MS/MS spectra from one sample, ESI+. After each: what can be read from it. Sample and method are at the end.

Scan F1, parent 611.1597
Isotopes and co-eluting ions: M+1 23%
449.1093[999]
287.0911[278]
Composition C27H31O16+; not identified further. Elutes at 2168 s. Collision energy 35.
Annotated peaks: 287.0911 = C16H15O5+; 449.1093 = C21H21O11+

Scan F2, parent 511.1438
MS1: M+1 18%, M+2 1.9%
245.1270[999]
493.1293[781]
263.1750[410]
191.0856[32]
The ion is best explained as C21H20FN10O3S+. Elutes at 2669 s. Collision energy 35.
Annotated peaks: 493.1293 = C21H18FN10O2S+ loss of H2O

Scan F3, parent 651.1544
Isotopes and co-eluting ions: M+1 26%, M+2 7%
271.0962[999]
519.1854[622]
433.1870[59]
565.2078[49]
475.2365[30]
Formula C29H30O17 ([M+H]+), rings plus double bonds: 15. No structure assigned. Elutes at 3030 s. Collision energy 35.
Annotated peaks: 271.0962 = C16H15O4+; 519.1854 = C26H31O11+

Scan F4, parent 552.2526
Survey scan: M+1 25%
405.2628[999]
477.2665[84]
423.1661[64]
Best formula C28H31F2N7O3 as [M+H]+; not identified further. Elutes at 4205 s. Collision energy 35.
Annotated peaks: 405.2628 = C23H31N7+•

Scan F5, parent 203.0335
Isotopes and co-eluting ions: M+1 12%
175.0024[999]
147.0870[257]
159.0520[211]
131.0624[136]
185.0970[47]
Composition C11H7O4+; not identified further. Elutes at 4968 s. Collision energy 35.

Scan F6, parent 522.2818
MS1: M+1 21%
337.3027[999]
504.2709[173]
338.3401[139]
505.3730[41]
Ion C24H45NO9P+; neutral C24H44NO9P, RDBE 4; structure open. Elutes at 5059 s. Collision energy 35.
Annotated peaks: 504.2709 = C24H43NO8P+ loss of H2O

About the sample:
Listed for the study as a whole: Petroselinum crispum, blank sample
MS platform: LTQ-FT (Thermo Fisher Scientific)
Run details: tissue: root; cultivar: Paramount; organism: Petroselinum crispum; treatment: cultivation shelf grown, 34S labeled
Dataset: LC-MS analysis of parsley
